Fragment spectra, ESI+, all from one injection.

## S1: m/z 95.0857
55.055 60 C4H7+ loss of C3H4
59.944 59
65.039 56 C5H5+ loss of C2H6
66.989 50
67.055 532 C5H7+ loss of C2H4
93.070 127
95.086 999 C7H11+ (precursor)
-> Ion formula C7H11+; adduct and structure open. Possibly formed in the source. Confidence 1.00. Retention time: 9.0 min.

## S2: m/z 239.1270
59.050 400 C3H7O+ loss of C10H12O3
81.070 62 C6H9+ loss of C7H10O4
91.054 53 C7H7+ loss of C6H12O4
95.086 109 C7H11+ loss of C6H8O4
103.076 114 C5H11O2+ loss of C8H8O2
105.034 999 C7H5O+ loss of C6H14O3
119.086 56 C9H11+ loss of C4H8O4
147.117 168 C11H15+ loss of C2H4O4
163.075 736 C10H11O2+ loss of C3H8O2
175.148 107
-> C13H19O4+; most likely C13H18O4 as [M+H]+. No structure assigned. Confidence 0.96. Retention time: 9.1 min.
Ranked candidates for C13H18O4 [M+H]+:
2-[2-(2-methoxyethoxy)ethoxy]-1-phenylethanone, COCCOCCOCC(=O)c1ccccc1 (0.14)
1-(2-hydroxypropoxy)propan-2-yl benzoate, CC(O)COCC(C)OC(=O)c1ccccc1 (0.09)
something else (0.77)

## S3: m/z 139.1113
69.070 408 C5H9+ loss of C4H6O
79.054 161 C6H7+ loss of C3H8O
81.070 206 C6H9+ loss of C3H6O
83.049 999 C5H7O+ loss of C4H8
93.070 487 C7H9+ loss of C2H6O
95.086 197 C7H11+ loss of C2H4O
97.065 206 C6H9O+ loss of C3H6
98.962 156
121.101 467 C9H13+ loss of H2O
139.111 662 C9H15O+ (precursor)
-> Ion formula C9H15O+; adduct and structure open. Confidence 1.00. Retention time: 9.1 min.
Ranked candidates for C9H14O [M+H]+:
2,4-Nonadienal, CCCCC=CC=CC=O (0.15)
Isophorone, CC1=CC(=O)CC(C)(C)C1 (0.10)
CC(C)C1C=CC(=O)CC1 (0.04)
something else (0.71)

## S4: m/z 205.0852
57.070 107 C4H9+ loss of C8H4O3
81.070 25
87.044 195 C4H7O2+ loss of C8H6O
149.023 999 C8H5O3+ loss of C4H8
150.026 37
163.939 23
187.112 20
-> Ion formula C12H13O3+; adduct and structure open. Confidence 1.00. Retention time: 9.1 min.

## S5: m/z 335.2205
95.086 262 C7H11+
131.086 267 C10H11+
133.101 260 C10H13+
147.116 315 C11H15+ loss of C9H16O4
171.117 490 C13H15+ loss of C7H16O4
173.132 383 C13H17+ loss of C7H14O4
201.163 288 C15H21+ loss of C5H10O4
243.210 349 C18H27+ loss of C2H4O4
253.194 667 C19H25+ loss of CH6O4
271.205 999 C19H27O+ loss of CH2O2 + H2O
-> C20H31O4+; most likely C20H30O4 as [M+H]+. No structure assigned. Confidence 0.83. Retention time: 9.1 min.

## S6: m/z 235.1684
57.071 340 C4H9+ loss of C11H14O2
85.065 194 C5H9O+ loss of C10H14O
101.060 228 C5H9O2+ loss of C10H14
105.070 67 C8H9+ loss of C7H14O2
107.086 999 C8H11+ loss of C7H12O2
133.100 129 C10H13+ loss of C5H10O2
159.065 302
189.163 84 C14H21+ loss of CH2O2
218.111 67
235.169 284 C15H23O2+ (precursor)
-> Ion formula C15H23O2+; adduct and structure open. Confidence 1.00. Retention time: 9.2 min.
Ranked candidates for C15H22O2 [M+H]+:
Deca-4,6-diyn-1-yl 3-methylbutanoate, CCCC#CC#CCCCOC(=O)CC(C)C (0.08)
8-tricyclo[5.2.1.02,6]dec-2(6)-enyl 2-methylbutanoate, CCC(C)C(=O)OC1CC2CC1C1=C2CCC1 (0.07)
something else (0.85)

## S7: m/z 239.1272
59.050 441 C3H7O+ loss of C10H12O3
103.076 136 C5H11O2+ loss of C8H8O2
105.034 999 C7H5O+ loss of C6H14O3
107.086 39
123.081 39
141.070 37
147.116 42 C11H15+ loss of C2H4O4
149.023 134
163.075 803 C10H11O2+ loss of C3H8O2
193.101 34
-> C13H19O4+; most likely C13H18O4 as [M+H]+. No structure assigned. Confidence 0.98. Retention time: 9.2 min.
Ranked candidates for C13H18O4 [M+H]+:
2-[2-(2-methoxyethoxy)ethoxy]-1-phenylethanone, COCCOCCOCC(=O)c1ccccc1 (0.14)
1-(2-hydroxypropoxy)propan-2-yl benzoate, CC(O)COCC(C)OC(=O)c1ccccc1 (0.09)
something else (0.77)

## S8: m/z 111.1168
55.055 114 C4H7+ loss of C4H8
67.055 97 C5H7+ loss of C3H8
69.070 999 C5H9+ loss of C3H6
88.004 413
91.055 130
93.070 156
97.010 253
-> Ion formula C8H15+; adduct and structure open. Possibly formed in the source. Confidence 1.00. Retention time: 9.3 min.

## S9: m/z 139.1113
69.070 333 C5H9+ loss of C4H6O
79.055 240 C6H7+ loss of C3H8O
81.070 209 C6H9+ loss of C3H6O
83.050 999 C5H7O+ loss of C4H8
93.070 491 C7H9+ loss of C2H6O
95.086 199 C7H11+ loss of C2H4O
97.065 203 C6H9O+ loss of C3H6
116.972 167
121.101 440 C9H13+ loss of H2O
139.111 596 C9H15O+ (precursor)
-> Ion formula C9H15O+; adduct and structure open. Confidence 1.00. Retention time: 9.3 min.

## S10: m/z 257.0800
81.070 30
91.054 18
95.086 45
105.034 55
109.101 18
131.049 256 C9H7O+ loss of C6H6O3
153.018 352 C7H5O4+ loss of C8H8
163.075 39
199.111 59
257.080 999 C15H13O4+ (precursor)
-> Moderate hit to Pinocembrin, O=C1CC(c2ccccc2)Oc2cc(O)cc(O)c21; C15H12O4 as [M+H]+. The formula is firmer than the structure. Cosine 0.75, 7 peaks. Retention time: 9.3 min.

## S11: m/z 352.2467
95.086 260 C7H11+
109.101 226 C8H13+
173.132 296 C13H17+ loss of C7H17NO4
199.148 219
201.163 504 C15H21+ loss of C5H13NO4
243.210 476 C18H27+ loss of C2H7NO4
253.195 623 C19H25+ loss of CH9NO4
271.205 999 C19H27O+ loss of CH7NO3
299.200 331 C20H27O2+ loss of 2 H2O + NH3
317.208 355
-> C20H34NO4+; most likely C20H30O4 as [M+NH4]+. No structure assigned. Confidence 0.96. Retention time: 9.3 min.
Ranked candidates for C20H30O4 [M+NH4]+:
CC12CCC3(C1)C(=O)CC1C(C)(C(=O)O)CCCC1(C)C3C(O)C2 (0.06)
CC12CCOC1C1C(=O)CC3C(C)(C(=O)O)CCCC3(C)C1CC2 (0.05)
something else (0.89)

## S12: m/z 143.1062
55.055 680 C4H7+ loss of C4H8O2
69.045 610
71.050 494 C4H7O+ loss of C4H8O
79.018 290
83.086 635 C6H11+ loss of C2H4O2
85.065 270 C5H9O+ loss of C3H6O
97.102 999 C7H13+ loss of CH2O2
125.023 645
125.096 609 C8H13O+ loss of H2O
143.106 314 C8H15O2+ (precursor)
-> C8H15O2+; most likely C8H14O2 as [M+H]+. No structure assigned. Confidence 0.93. Retention time: 9.3 min.
Ranked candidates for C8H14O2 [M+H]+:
Cyclohexyl acetate, CC(=O)OC1CCCCC1 (0.24)
hex-2-enyl acetate, CCCC=CCOC(C)=O (0.08)
Cyclohexylacetic acid, O=C(O)CC1CCCCC1 (0.07)
CCCC1CCCC(=O)O1 (0.05)
gamma-Octanolactone, CCCCC1CCC(=O)O1 (0.04)
something else (0.52)

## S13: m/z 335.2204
109.101 215 C8H13+
131.085 232 C10H11+
133.101 259 C10H13+
159.116 216 C12H15+ loss of C8H16O4
201.163 371 C15H21+ loss of C5H10O4
211.148 278
253.194 999 C19H25+ loss of CH6O4
254.198 333
271.205 340 C19H27O+ loss of CH2O2 + H2O
299.200 213 C20H27O2+ loss of 2 H2O
-> Ion formula C20H31O4+; adduct and structure open. Confidence 1.00. Retention time: 9.3 min.

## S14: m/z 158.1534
57.070 30 C4H9+ loss of C5H11NO
75.026 27
76.933 22
95.085 85 C7H11+ loss of C2H9NO
99.080 20 C6H11O+ loss of C3H9N
102.091 264 C5H12NO+ loss of C4H8
117.069 33
117.959 181
131.085 23
158.154 999 C9H20NO+ (precursor)
-> C9H20NO+; most likely C9H19NO as [M+H]+. No structure assigned. Confidence 0.91. Retention time: 9.3 min.
Ranked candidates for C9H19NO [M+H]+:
3-(tert-butylamino)pentan-2-one, CCC(NC(C)(C)C)C(C)=O (0.06)
N-methyl-3-[(2-methylpropan-2-yl)oxy]but-3-en-1-amine, C=C(CCNC)OC(C)(C)C (0.05)
4-butan-2-yloxypent-4-en-2-amine, C=C(CC(C)N)OC(C)CC (0.04)
N-tert-butyl-2,2-dimethylpropanamide, CC(C)(C)NC(=O)C(C)(C)C (0.03)
something else (0.82)

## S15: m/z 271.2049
131.085 991 C10H11+ loss of C9H16O
133.101 639 C10H13+ loss of C9H14O
159.116 820 C12H15+ loss of C7H12O
171.117 999 C13H15+ loss of C6H12O
197.132 741 C15H17+ loss of C4H10O
211.112 715
211.147 824 C16H19+ loss of C3H8O
230.212 765
253.195 578 C19H25+ loss of H2O
271.206 572 C19H27O+ (precursor)
-> Ion formula C19H27O+; adduct and structure open. Class: Prenol lipids. Confidence 1.00. Retention time: 9.4 min.

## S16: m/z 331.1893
91.054 232 C7H7+
98.984 181
133.101 125 C10H13+ loss of C10H14O4
149.059 999 C9H9O2+ loss of C11H18O2
203.106 359 C13H15O2+ loss of C7H12O2
241.194 206 C18H25+ loss of C2H2O4
267.174 162 C19H23O+ loss of CH2O2 + H2O
285.184 620 C19H25O2+ loss of CH2O2
313.178 149 C20H25O3+ loss of H2O
331.186 245
-> Ion formula C20H27O4+; adduct and structure open. Confidence 1.00. Retention time: 9.4 min.

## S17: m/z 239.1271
59.050 381 C3H7O+ loss of C10H12O3
91.054 44 C7H7+ loss of C6H12O4
95.086 55 C7H11+ loss of C6H8O4
103.075 112 C5H11O2+ loss of C8H8O2
105.034 999 C7H5O+ loss of C6H14O3
149.023 38
149.060 55 C9H9O2+ loss of C4H10O2
155.086 122 C12H11+ loss of CH8O4
163.075 795 C10H11O2+ loss of C3H8O2
197.132 38
-> C13H19O4+; most likely C13H18O4 as [M+H]+. No structure assigned. Confidence 0.98. Retention time: 9.4 min.
Ranked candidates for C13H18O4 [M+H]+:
2-[2-(2-methoxyethoxy)ethoxy]-1-phenylethanone, COCCOCCOCC(=O)c1ccccc1 (0.14)
1-(2-hydroxypropoxy)propan-2-yl benzoate, CC(O)COCC(C)OC(=O)c1ccccc1 (0.09)
something else (0.77)

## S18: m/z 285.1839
75.027 63
85.065 999 C5H9O+
155.085 134 C12H11+ loss of C7H14O2
197.132 312 C15H17+ loss of C4H8O2
207.117 166 C16H15+ loss of C3H10O2
225.127 813 C16H17O+ loss of C3H8O
226.132 78
239.178 235 C18H23+ loss of CH2O2
267.172 273
285.184 254 C19H25O2+ (precursor)
-> Ion formula C19H25O2+; adduct and structure open. Confidence 1.00. Retention time: 9.4 min.

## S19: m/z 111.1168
55.018 73
55.055 151 C4H7+ loss of C4H8
67.055 73 C5H7+ loss of C3H8
69.071 999 C5H9+ loss of C3H6
79.982 67
88.005 388
90.028 66
91.054 97
93.070 277
97.010 256
-> Ion formula C8H15+; adduct and structure open. Possibly formed in the source. Confidence 1.00. Retention time: 9.4 min.

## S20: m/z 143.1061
55.055 715 C4H7+ loss of C4H8O2
69.045 863
71.050 556 C4H7O+ loss of C4H8O
79.018 414
83.086 551 C6H11+ loss of C2H4O2
85.065 405 C5H9O+ loss of C3H6O
97.101 999 C7H13+ loss of CH2O2
107.086 377 C8H11+ loss of 2 H2O
125.023 445
125.096 467 C8H13O+ loss of H2O
-> C8H15O2+; most likely C8H14O2 as [M+H]+. No structure assigned. Confidence 0.96. Retention time: 9.5 min.
Ranked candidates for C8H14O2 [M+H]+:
CCCC1CCCC(=O)O1 (0.15)
Cyclohexyl acetate, CC(=O)OC1CCCCC1 (0.07)
hex-2-enyl acetate, CCCC=CCOC(C)=O (0.03)
something else (0.75)

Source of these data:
The study covers: Bacteria, Fungi
Instrument: Q Exactive Plus
Study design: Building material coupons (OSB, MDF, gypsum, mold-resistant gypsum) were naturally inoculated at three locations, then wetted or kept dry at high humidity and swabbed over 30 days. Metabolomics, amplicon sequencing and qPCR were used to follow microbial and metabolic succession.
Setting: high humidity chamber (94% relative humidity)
Material: building material coupon swab
Data set: Microbial and metabolic succession on common building materials under high humidity conditions
